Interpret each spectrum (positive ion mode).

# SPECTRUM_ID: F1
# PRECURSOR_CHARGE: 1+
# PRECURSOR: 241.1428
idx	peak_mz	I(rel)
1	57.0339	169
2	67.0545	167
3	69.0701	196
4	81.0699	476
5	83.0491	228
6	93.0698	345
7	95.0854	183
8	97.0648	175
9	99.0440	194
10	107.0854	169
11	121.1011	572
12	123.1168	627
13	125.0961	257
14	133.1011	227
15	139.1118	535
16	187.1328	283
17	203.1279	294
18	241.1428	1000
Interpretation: Ion formula C13H21O4+; adduct and structure open. Retention time: 2.9 min.
Structure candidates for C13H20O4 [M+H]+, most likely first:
C#CCOC(=O)CCCCCCCCC(=O)O (in silico), p=0.12
other, p=0.88
Annotated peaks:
57.0339 C3H5O+
67.0545 C5H7+
69.0701 C5H9+
81.0699 C6H9+
83.0491 C5H7O+
93.0698 C7H9+
95.0854 C7H11+
97.0648 C6H9O+
99.0440 C5H7O2+
107.0854 C8H11+
123.1168 C9H15+
133.1011 C10H13+
139.1118 C9H15O+
187.1328 C10H19O3+ loss of C3H2O
203.1279 C10H19O4+ loss of C3H2
241.1428 C13H21O4+ precursor

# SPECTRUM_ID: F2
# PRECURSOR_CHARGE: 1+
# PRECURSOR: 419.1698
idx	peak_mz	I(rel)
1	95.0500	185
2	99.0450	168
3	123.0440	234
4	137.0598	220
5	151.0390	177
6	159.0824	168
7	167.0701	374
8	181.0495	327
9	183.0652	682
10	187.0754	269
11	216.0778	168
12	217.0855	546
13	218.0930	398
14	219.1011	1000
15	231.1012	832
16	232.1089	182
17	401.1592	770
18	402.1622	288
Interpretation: Likely formula C22H26O8 ([M+H]+, ion C22H27O8+). Retention time: 2.5 min.
Structure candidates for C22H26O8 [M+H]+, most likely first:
syringaresinol, COc1cc(C2OCC3C(c4cc(OC)c(O)c(OC)c4)OCC23)cc(OC)c1O, p=0.30
COc1cc2c(c(OC)c1O)C1c3c(cc(OC)c(O)c3OC)OCC(C2)C1CO, p=0.08
COc1cc2c(c(OC)c1O)OCC1Cc3cc(OC)c(O)c(OC)c3C2C1CO, p=0.04
other, p=0.58
Annotated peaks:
95.0500 C6H7O+
99.0450 C5H7O2+
123.0440 C7H7O2+
137.0598 C8H9O2+
151.0390 C8H7O3+
167.0701 C9H11O3+
181.0495 C9H9O4+
183.0652 C9H11O4+
187.0754 C12H11O2+
217.0855 C13H13O3+
219.1011 C13H15O3+
231.1012 C14H15O3+
401.1592 C22H25O7+ loss of H2O

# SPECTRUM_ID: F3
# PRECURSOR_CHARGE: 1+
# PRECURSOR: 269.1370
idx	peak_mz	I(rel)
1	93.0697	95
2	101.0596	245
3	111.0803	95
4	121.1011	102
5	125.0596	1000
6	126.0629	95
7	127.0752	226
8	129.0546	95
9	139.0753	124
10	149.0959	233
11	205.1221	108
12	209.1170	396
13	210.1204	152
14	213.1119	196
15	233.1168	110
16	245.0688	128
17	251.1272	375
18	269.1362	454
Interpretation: Ion formula C14H21O5+; adduct and structure open. Retention time: 2.6 min.
Annotated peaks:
93.0697 C7H9+
101.0596 C5H9O2+
111.0803 C7H11O+
125.0596 C7H9O2+
127.0752 C7H11O2+
129.0546 C6H9O3+
139.0753 C8H11O2+
205.1221 C13H17O2+ loss of CH2O2 + H2O
209.1170 C12H17O3+ loss of C2H4O2
213.1119 C11H17O4+ loss of C3H4O
233.1168 C14H17O3+ loss of 2 H2O
251.1272 C14H19O4+ loss of H2O
269.1362 C14H21O5+ precursor

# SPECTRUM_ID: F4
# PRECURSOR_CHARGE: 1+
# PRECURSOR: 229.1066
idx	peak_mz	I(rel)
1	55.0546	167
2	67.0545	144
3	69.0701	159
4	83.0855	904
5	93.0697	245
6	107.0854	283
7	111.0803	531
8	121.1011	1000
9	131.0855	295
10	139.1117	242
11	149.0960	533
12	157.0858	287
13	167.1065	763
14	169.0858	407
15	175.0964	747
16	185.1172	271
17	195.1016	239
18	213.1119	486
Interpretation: Ion formula C11H17O5+; adduct and structure open. Retention time: 2.1 min.
Annotated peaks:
55.0546 C4H7+
67.0545 C5H7+
69.0701 C5H9+
83.0855 C6H11+
93.0697 C7H9+
107.0854 C8H11+
111.0803 C7H11O+
131.0855 C10H11+ loss of CH6O5
139.1117 C9H15O+ loss of C2H2O4
157.0858 C8H13O3+ loss of C3H4O2
167.1065 C10H15O2+ loss of CH2O3
169.0858 C9H13O3+ loss of C2H4O2
175.0964 C8H15O4+ loss of C3H2O
185.1172 C10H17O3+ loss of CO2

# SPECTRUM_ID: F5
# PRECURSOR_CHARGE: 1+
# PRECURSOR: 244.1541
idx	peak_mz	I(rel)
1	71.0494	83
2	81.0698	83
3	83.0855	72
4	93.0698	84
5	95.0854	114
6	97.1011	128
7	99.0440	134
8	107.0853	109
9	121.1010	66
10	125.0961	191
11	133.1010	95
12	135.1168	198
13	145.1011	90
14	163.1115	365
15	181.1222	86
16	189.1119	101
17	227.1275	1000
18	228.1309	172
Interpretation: Ion formula C12H22NO4+; adduct and structure open. Retention time: 3.2 min.
Annotated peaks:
71.0494 C4H7O+
81.0698 C6H9+
83.0855 C6H11+
93.0698 C7H9+
95.0854 C7H11+
97.1011 C7H13+
99.0440 C5H7O2+
107.0853 C8H11+
133.1010 C10H13+
135.1168 C10H15+
145.1011 C11H13+ loss of CH9NO4
163.1115 C11H15O+ loss of CH7NO3
181.1222 C11H17O2+ loss of CH5NO2
189.1119 C9H17O4+ loss of C3H5N
227.1275 C12H19O4+ loss of NH3

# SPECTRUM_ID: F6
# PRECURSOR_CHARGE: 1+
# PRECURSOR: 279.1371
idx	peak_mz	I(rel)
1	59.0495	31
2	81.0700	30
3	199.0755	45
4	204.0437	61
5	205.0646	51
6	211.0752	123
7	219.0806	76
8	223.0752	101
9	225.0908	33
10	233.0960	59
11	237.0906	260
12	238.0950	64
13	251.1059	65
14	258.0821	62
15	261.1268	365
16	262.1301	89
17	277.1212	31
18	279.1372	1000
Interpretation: Ion formula C19H19O2+; adduct and structure open. Retention time: 2.4 min.
Structure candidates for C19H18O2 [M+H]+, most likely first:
Oc1ccc2cc1-c1cc(ccc1O)CCC=CC=CC2, p=0.10
other, p=0.90
Annotated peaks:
59.0495 C3H7O+
81.0700 C6H9+
199.0755 C13H11O2+ loss of C6H8
205.0646 C15H9O+ loss of C4H10O
211.0752 C14H11O2+ loss of C5H8
219.0806 C16H11O+ loss of C3H8O
223.0752 C15H11O2+ loss of C4H8
225.0908 C15H13O2+ loss of C4H6
233.0960 C17H13O+ loss of C2H6O
237.0906 C16H13O2+ loss of C3H6
251.1059 C17H15O2+ loss of C2H4
261.1268 C19H17O+ loss of H2O
279.1372 C19H19O2+ precursor

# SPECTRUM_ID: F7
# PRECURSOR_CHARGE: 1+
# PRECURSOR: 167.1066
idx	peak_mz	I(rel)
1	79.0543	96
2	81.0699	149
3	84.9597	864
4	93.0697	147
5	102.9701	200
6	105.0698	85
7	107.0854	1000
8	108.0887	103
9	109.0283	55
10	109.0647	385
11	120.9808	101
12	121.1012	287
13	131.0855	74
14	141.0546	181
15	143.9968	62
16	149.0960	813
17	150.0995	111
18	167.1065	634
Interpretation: Ion formula C10H15O2+; adduct and structure open. Retention time: 2.2 min.
Annotated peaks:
79.0543 C6H7+ loss of C4H8O2
81.0699 C6H9+ loss of C4H6O2
93.0697 C7H9+ loss of C3H6O2
105.0698 C8H9+ loss of C2H6O2
107.0854 C8H11+ loss of C2H4O2
109.0283 C6H5O2+ loss of C4H10
109.0647 C7H9O+ loss of C3H6O
131.0855 C10H11+ loss of 2 H2O
167.1065 C10H15O2+ precursor

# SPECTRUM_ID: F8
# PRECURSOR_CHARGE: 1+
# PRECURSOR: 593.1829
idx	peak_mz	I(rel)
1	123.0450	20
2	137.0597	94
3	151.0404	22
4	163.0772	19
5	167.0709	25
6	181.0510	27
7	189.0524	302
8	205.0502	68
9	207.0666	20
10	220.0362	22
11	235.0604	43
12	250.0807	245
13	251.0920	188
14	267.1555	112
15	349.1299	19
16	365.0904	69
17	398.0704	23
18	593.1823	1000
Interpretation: Likely formula C26H34O14 ([M+Na]+, ion C26H34NaO14+). Retention time: 2.2 min.
Structure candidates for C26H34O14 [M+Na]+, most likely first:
COc1cc(C(=O)OCC2OC(Oc3c(OC)cc(CC(O)CO)cc3OC)C(O)C(O)C2O)cc(OC)c1O (in silico), p=0.19
other, p=0.81
Annotated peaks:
123.0450 C7H7O2+
137.0597 C8H9O2+
167.0709 C9H11O3+
189.0524 C9H10NaO3+
205.0502 C11H9O4+
207.0666 C11H11O4+
235.0604 C12H11O5+
251.0920 C13H15O5+
267.1555 C13H24NaO4+
349.1299 C18H21O7+
365.0904 C10H21O14+
593.1823 C26H34NaO14+ precursor

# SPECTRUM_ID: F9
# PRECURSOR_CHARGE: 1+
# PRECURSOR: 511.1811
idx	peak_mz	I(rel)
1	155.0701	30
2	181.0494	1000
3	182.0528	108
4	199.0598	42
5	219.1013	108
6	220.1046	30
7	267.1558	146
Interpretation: Ion formula C24H31O12+; adduct and structure open. Class: Tannins. Retention time: 2.5 min.
Annotated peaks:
181.0494 C9H9O4+
199.0598 C9H11O5+
219.1013 C13H15O3+

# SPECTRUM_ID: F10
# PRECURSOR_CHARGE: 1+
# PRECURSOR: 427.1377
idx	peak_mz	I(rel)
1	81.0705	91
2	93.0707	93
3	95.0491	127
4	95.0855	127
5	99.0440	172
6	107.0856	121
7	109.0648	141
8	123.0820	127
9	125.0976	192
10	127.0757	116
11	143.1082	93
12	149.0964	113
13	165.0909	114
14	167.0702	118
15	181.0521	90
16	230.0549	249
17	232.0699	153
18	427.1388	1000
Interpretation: Likely formula C21H24O8 ([M+Na]+, ion C21H24NaO8+). Retention time: 3.0 min.
Structure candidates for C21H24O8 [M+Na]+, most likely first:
COC(=O)C=Cc1ccc(OC(CO)C(O)c2ccc(O)c(OC)c2)c(OC)c1, p=0.07
armaosigenin, COc1cc(C(O)C(CO)Oc2c(OC)cc(C=CC=O)cc2OC)ccc1O, p=0.05
other, p=0.88
Annotated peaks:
81.0705 C6H9+
93.0707 C7H9+
95.0491 C6H7O+
95.0855 C7H11+
99.0440 C5H7O2+
107.0856 C8H11+
109.0648 C7H9O+
127.0757 C7H11O2+
165.0909 C10H13O2+
167.0702 C9H11O3+
427.1388 C21H24NaO8+ precursor

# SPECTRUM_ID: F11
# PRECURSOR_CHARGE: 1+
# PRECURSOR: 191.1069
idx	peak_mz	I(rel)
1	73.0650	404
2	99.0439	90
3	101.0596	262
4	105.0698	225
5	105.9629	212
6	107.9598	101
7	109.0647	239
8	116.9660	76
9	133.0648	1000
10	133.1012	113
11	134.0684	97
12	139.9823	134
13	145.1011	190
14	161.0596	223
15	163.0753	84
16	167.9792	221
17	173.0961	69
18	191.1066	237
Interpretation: Ion formula C12H15O2+; adduct and structure open. Retention time: 2.8 min.
Annotated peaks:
73.0650 C4H9O+
99.0439 C5H7O2+ loss of C7H8
101.0596 C5H9O2+ loss of C7H6
105.0698 C8H9+ loss of C4H6O2
109.0647 C7H9O+ loss of C5H6O
133.0648 C9H9O+ loss of C3H6O
133.1012 C10H13+ loss of C2H2O2
145.1011 C11H13+ loss of CH2O2
161.0596 C10H9O2+ loss of C2H6
163.0753 C10H11O2+ loss of C2H4
173.0961 C12H13O+ loss of H2O
191.1066 C12H15O2+ precursor

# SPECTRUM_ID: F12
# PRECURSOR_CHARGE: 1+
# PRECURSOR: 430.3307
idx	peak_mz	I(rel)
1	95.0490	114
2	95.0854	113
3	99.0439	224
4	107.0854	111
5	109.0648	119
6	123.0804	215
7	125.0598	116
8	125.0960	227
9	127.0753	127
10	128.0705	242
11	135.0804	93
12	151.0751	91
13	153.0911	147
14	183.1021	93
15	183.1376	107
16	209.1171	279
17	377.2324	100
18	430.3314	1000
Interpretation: Ion formula C27H44NO3+; adduct and structure open. Retention time: 3.2 min.
Annotated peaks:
95.0490 C6H7O+
95.0854 C7H11+
99.0439 C5H7O2+
107.0854 C8H11+
109.0648 C7H9O+
125.0598 C7H9O2+
127.0753 C7H11O2+
128.0705 C6H10NO2+
151.0751 C9H11O2+
153.0911 C9H13O2+
183.1021 C10H15O3+
183.1376 C11H19O2+
209.1171 C12H17O3+
430.3314 C27H44NO3+ precursor

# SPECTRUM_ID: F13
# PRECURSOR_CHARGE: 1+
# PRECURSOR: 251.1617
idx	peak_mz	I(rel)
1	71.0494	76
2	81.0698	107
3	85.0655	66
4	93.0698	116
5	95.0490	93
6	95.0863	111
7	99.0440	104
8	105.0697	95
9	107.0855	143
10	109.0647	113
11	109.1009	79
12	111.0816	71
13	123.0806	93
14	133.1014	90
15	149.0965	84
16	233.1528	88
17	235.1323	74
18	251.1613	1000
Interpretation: Level 4: C11H18N6O | [M+H]+. Retention time: 3.5 min.
Annotated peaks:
71.0494 C4H7O+
81.0698 C6H9+
85.0655 C5H9O+
93.0698 C7H9+
95.0490 C6H7O+
95.0863 C7H11+
109.0647 C7H9O+
111.0816 C7H11O+
251.1613 C11H19N6O+ precursor

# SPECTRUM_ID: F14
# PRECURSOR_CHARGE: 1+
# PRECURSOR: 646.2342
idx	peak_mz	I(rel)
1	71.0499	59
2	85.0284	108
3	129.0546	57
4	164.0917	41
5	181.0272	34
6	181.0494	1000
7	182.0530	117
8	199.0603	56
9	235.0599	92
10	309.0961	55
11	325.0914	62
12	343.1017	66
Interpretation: Likely formula C28H36O16 ([M+NH4]+, ion C28H40NO16+). Class: Tannins. Retention time: 2.3 min.
Annotated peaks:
71.0499 C4H7O+
85.0284 C4H5O2+
129.0546 C6H9O3+
164.0917 C6H14NO4+
181.0494 C9H9O4+
199.0603 C9H11O5+
235.0599 C12H11O5+
309.0961 C15H17O7+
325.0914 C15H17O8+
343.1017 C15H19O9+

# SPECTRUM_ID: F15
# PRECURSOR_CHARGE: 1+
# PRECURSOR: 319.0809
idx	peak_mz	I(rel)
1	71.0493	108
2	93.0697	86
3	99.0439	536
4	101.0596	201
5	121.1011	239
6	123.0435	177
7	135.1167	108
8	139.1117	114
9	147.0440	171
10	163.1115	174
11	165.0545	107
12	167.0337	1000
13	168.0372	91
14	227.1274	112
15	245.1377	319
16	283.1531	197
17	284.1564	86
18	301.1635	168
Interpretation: Likely formula C16H14O7 ([M+H]+, ion C16H15O7+). Retention time: 2.6 min.
Structure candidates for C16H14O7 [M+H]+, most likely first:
O=Cc1c(O)cc(O)c2c1OC(c1ccc(O)c(O)c1)C(O)C2, p=0.09
O=Cc1c(O)cc2c(c1O)CC(O)C(c1ccc(O)c(O)c1)O2, p=0.08
other, p=0.83
Annotated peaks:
71.0493 C4H7O+
93.0697 C7H9+
99.0439 C5H7O2+
101.0596 C5H9O2+
123.0435 C7H7O2+
147.0440 C9H7O2+
165.0545 C9H9O3+
167.0337 C8H7O4+

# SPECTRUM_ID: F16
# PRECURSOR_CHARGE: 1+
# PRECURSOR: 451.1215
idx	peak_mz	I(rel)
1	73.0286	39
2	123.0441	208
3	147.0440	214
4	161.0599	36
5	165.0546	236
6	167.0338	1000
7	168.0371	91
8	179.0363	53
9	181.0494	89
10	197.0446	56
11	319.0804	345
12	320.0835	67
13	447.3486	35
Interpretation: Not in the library, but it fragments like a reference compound (OCC1OC(Oc2cc(O)c3c(c2)OC(c2ccc(O)c(O)c2)C(O)C3)C(O)C1O) offset by +27.9949 = +CO. That gives C21H22O11 ([M+H]+). The formula is firmer than the structure. Retention time: 2.2 min.
Annotated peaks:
123.0441 C7H7O2+
147.0440 C9H7O2+
161.0599 C10H9O2+
165.0546 C9H9O3+
167.0338 C8H7O4+
181.0494 C9H9O4+
197.0446 C9H9O5+
319.0804 C16H15O7+

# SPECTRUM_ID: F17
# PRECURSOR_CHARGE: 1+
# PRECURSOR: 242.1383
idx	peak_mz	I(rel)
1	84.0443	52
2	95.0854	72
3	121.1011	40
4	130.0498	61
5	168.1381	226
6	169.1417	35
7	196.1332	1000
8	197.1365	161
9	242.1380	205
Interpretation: Likely formula C12H19NO4 ([M+H]+, ion C12H20NO4+). Retention time: 2.8 min.
Annotated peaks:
84.0443 C4H6NO+
95.0854 C7H11+
130.0498 C5H8NO3+
168.1381 C10H18NO+ loss of C2H2O3
196.1332 C11H18NO2+ loss of CH2O2
242.1380 C12H20NO4+ precursor

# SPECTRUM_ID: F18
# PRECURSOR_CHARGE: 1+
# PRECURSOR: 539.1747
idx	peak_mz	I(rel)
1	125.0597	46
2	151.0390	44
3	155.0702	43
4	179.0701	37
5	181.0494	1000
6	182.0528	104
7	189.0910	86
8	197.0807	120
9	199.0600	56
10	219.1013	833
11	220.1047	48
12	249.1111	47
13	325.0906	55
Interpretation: Likely formula C25H30O13 ([M+H]+, ion C25H31O13+). Retention time: 2.5 min.
Structure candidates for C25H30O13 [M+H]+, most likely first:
COc1cc(C(=O)CCO)ccc1OC1OC(COC(=O)c2cc(OC)c(O)c(OC)c2)C(O)C(O)C1O (in silico), p=0.09
COc1cc(C(=O)CCOC2OC(COC(=O)c3cc(OC)c(O)c(OC)c3)C(O)C(O)C2O)ccc1O (in silico), p=0.03
other, p=0.88
Annotated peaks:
125.0597 C7H9O2+
151.0390 C8H7O3+
155.0702 C8H11O3+
181.0494 C9H9O4+
189.0910 C12H13O2+
197.0807 C10H13O4+
199.0600 C9H11O5+
219.1013 C13H15O3+
249.1111 C14H17O4+
325.0906 C15H17O8+

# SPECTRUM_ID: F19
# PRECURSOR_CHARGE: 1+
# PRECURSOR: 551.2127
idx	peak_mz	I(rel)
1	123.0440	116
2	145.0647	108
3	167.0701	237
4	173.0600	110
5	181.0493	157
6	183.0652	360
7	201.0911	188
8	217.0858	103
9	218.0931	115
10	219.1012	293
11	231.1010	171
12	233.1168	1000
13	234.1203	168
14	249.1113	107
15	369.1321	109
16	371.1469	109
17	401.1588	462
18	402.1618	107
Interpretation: Ion formula C27H35O12+; adduct and structure open. Retention time: 2.5 min.
Annotated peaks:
123.0440 C7H7O2+
145.0647 C10H9O+
167.0701 C9H11O3+
173.0600 C11H9O2+
181.0493 C9H9O4+
183.0652 C9H11O4+
201.0911 C13H13O2+
217.0858 C13H13O3+
219.1012 C13H15O3+
231.1010 C14H15O3+
233.1168 C14H17O3+
249.1113 C14H17O4+
369.1321 C21H21O6+
371.1469 C21H23O6+
401.1588 C22H25O7+

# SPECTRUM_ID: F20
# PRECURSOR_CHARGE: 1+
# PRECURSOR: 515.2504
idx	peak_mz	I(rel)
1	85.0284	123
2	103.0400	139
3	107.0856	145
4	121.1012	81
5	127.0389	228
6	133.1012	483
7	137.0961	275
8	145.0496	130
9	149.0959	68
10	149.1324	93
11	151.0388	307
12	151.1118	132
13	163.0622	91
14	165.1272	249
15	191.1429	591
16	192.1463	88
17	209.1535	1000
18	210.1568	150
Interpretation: Likely formula C25H38O11 ([M+H]+, ion C25H39O11+). Class: Saccharolipids. Retention time: 2.9 min.
Structure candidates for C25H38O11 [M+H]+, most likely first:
CC1=CC(=O)CC(C)(C)C1C=CC(C)OC1OC(CO)C(O)C(OC(=O)CC(C)(O)CC(=O)O)C1O (in silico), p=0.08
CC1=CC(=O)CC(C)(C)C1C=CC(C)OC1OC(COC(=O)CC(C)(O)CC(=O)O)C(O)C(O)C1O (in silico), p=0.07
other, p=0.85
Annotated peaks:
85.0284 C4H5O2+
103.0400 C4H7O3+
107.0856 C8H11+
127.0389 C6H7O3+
133.1012 C10H13+
137.0961 C9H13O+
145.0496 C6H9O4+
149.1324 C11H17+
151.0388 C8H7O3+
151.1118 C10H15O+
165.1272 C11H17O+
191.1429 C13H19O+
209.1535 C13H21O2+

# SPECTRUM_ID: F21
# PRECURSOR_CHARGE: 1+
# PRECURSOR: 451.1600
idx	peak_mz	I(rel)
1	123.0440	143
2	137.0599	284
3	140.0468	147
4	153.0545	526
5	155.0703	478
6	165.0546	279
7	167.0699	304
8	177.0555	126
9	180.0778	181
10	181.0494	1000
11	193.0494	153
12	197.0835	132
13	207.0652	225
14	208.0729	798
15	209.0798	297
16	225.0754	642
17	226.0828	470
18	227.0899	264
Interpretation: Ion formula C22H27O10+; adduct and structure open. Retention time: 2.7 min.
Annotated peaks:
123.0440 C7H7O2+
137.0599 C8H9O2+
153.0545 C8H9O3+
155.0703 C8H11O3+
165.0546 C9H9O3+
167.0699 C9H11O3+
177.0555 C10H9O3+
181.0494 C9H9O4+
193.0494 C10H9O4+
207.0652 C11H11O4+
209.0798 C11H13O4+
225.0754 C11H13O5+
227.0899 C11H15O5+

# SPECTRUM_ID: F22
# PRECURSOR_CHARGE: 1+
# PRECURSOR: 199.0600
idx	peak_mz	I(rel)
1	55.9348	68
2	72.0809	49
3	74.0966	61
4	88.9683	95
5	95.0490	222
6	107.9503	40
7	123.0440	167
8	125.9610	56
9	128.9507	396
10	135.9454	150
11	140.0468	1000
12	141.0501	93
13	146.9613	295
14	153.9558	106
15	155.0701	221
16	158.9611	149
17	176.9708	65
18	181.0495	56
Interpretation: Likely formula C9H10O5 ([M+H]+, ion C9H11O5+). Retention time: 2.8 min.
Structure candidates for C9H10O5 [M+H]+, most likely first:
Syringic acid, COc1cc(C(=O)O)cc(OC)c1O, p=0.30
3-Hydroxy-4,5-dimethoxybenzoic acid, COc1cc(C(=O)O)cc(O)c1OC, p=0.19
other, p=0.51
Annotated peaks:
95.0490 C6H7O+
123.0440 C7H7O2+ loss of C2H4O3
155.0701 C8H11O3+ loss of CO2
181.0495 C9H9O4+ loss of H2O

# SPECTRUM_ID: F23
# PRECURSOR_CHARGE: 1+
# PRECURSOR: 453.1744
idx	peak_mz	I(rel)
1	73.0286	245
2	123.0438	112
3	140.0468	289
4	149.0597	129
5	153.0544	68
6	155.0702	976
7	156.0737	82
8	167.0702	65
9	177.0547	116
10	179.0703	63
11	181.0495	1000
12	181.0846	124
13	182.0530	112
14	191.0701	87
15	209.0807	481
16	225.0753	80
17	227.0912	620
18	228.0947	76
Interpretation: Ion formula C22H29O10+; adduct and structure open. Class: Organooxygen compounds. Retention time: 2.3 min.
Annotated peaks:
73.0286 C3H5O2+
123.0438 C7H7O2+
149.0597 C9H9O2+
153.0544 C8H9O3+
155.0702 C8H11O3+
167.0702 C9H11O3+
177.0547 C10H9O3+
179.0703 C10H11O3+
181.0495 C9H9O4+
181.0846 C10H13O3+
191.0701 C11H11O3+
209.0807 C11H13O4+
225.0753 C11H13O5+
227.0912 C11H15O5+

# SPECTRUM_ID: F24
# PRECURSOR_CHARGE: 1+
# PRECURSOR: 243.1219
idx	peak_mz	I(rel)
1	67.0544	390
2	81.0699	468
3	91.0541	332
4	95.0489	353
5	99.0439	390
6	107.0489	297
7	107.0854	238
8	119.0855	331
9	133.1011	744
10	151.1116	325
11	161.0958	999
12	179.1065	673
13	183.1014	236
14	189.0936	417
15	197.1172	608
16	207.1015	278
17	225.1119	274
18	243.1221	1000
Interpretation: Ion formula C12H19O5+; adduct and structure open. Retention time: 2.5 min.
Annotated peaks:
67.0544 C5H7+
81.0699 C6H9+
91.0541 C7H7+
95.0489 C6H7O+
99.0439 C5H7O2+
107.0489 C7H7O+
107.0854 C8H11+
119.0855 C9H11+
133.1011 C10H13+
151.1116 C10H15O+ loss of C2H4O4
161.0958 C11H13O+ loss of CH6O4
179.1065 C11H15O2+ loss of CH2O2 + H2O
183.1014 C10H15O3+ loss of C2H4O2
197.1172 C11H17O3+ loss of CH2O2
207.1015 C12H15O3+ loss of 2 H2O
225.1119 C12H17O4+ loss of H2O
243.1221 C12H19O5+ precursor

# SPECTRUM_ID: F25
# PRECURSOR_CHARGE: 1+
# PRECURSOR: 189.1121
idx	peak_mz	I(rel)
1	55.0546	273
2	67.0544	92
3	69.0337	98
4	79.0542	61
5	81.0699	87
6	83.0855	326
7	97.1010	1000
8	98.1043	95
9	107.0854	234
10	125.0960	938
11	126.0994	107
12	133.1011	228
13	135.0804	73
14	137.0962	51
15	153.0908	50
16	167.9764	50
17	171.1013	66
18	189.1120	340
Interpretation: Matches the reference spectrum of Azelaic acid. Formula C9H16O4, ion [M+H]+, structure C(CCCCCCC(=O)O)C(=O)O. In shorthand, FA 9:1;O2. Retention time: 2.6 min.
Annotated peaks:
55.0546 C4H7+
67.0544 C5H7+
69.0337 C4H5O+
79.0542 C6H7+
81.0699 C6H9+
83.0855 C6H11+
97.1010 C7H13+ loss of C2H4O4
107.0854 C8H11+ loss of CH6O4
153.0908 C9H13O2+ loss of 2 H2O
171.1013 C9H15O3+ loss of H2O
189.1120 C9H17O4+ precursor

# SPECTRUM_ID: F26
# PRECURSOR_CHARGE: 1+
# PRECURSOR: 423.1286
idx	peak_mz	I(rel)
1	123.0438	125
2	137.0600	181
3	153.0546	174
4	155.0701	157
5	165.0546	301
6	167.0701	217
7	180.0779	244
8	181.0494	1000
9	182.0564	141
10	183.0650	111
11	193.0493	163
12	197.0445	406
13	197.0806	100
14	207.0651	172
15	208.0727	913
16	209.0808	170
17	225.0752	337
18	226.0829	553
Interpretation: Likely formula C20H22O10 ([M+H]+, ion C20H23O10+). Retention time: 2.7 min.
Structure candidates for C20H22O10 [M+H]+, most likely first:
COc1cc(C(=O)C(CO)Oc2c(OC)cc(C(=O)O)cc2OC)cc(OC)c1O, p=0.47
other, p=0.53
Annotated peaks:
123.0438 C7H7O2+
137.0600 C8H9O2+
153.0546 C8H9O3+
155.0701 C8H11O3+
165.0546 C9H9O3+
167.0701 C9H11O3+
181.0494 C9H9O4+
183.0650 C9H11O4+
193.0493 C10H9O4+
197.0445 C9H9O5+
197.0806 C10H13O4+
207.0651 C11H11O4+
209.0808 C11H13O4+
225.0752 C11H13O5+

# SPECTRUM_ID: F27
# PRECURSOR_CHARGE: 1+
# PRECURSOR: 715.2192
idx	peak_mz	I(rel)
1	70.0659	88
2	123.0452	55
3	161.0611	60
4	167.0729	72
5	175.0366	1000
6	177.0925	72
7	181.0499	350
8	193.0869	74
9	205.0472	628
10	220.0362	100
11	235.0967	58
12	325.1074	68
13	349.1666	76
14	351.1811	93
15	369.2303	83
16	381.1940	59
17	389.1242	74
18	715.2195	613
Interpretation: Likely formula C33H40O16 ([M+Na]+, ion C33H40NaO16+). This ion alone may not settle the call. Retention time: 2.5 min.
Annotated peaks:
123.0452 C7H7O2+
175.0366 C8H8NaO3+
181.0499 C9H9O4+
193.0869 C11H13O3+
205.0472 C9H10NaO4+
235.0967 C13H15O4+
325.1074 C19H17O5+
349.1666 C19H25O6+
351.1811 C19H27O6+
389.1242 C20H21O8+
715.2195 C33H40NaO16+ precursor

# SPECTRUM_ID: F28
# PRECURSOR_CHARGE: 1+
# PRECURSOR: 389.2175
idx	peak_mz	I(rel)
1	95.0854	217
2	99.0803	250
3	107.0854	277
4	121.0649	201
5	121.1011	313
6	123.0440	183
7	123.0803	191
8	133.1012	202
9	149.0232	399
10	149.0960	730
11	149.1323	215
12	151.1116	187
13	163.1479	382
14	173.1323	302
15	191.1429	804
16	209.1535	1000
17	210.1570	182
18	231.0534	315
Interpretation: Likely formula C19H32O8 ([M+H]+, ion C19H33O8+). Retention time: 2.1 min.
Annotated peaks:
95.0854 C7H11+
99.0803 C6H11O+
107.0854 C8H11+
121.0649 C8H9O+
123.0440 C7H7O2+
133.1012 C10H13+
149.0232 C8H5O3+
149.1323 C11H17+
151.1116 C10H15O+
163.1479 C12H19+
173.1323 C13H17+
191.1429 C13H19O+
209.1535 C13H21O2+

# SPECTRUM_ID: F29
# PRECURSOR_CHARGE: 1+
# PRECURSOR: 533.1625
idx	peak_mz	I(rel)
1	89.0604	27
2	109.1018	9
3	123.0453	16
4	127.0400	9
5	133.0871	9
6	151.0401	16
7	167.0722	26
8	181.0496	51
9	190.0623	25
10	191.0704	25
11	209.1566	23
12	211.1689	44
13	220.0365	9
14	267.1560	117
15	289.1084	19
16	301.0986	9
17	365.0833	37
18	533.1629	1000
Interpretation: Likely formula C24H30O12 ([M+Na]+, ion C24H30NaO12+). Class: Tannins. Retention time: 2.5 min.
Annotated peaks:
89.0604 C4H9O2+
109.1018 C8H13+
123.0453 C7H7O2+
127.0400 C6H7O3+
133.0871 C6H13O3+
151.0401 C8H7O3+
181.0496 C9H9O4+
191.0704 C11H11O3+
211.1689 C13H23O2+
267.1560 C13H24NaO4+
289.1084 C16H17O5+
365.0833 C15H18NaO9+
533.1629 C24H30NaO12+ precursor

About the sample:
Sample origin: Homo sapiens
MS platform: Q Exactive
Preparation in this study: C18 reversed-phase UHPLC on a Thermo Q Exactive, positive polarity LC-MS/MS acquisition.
Material: feces
Method: C18 RP-UHPLC, positive mode, Q Exactive
Project: ONR HumanStudy
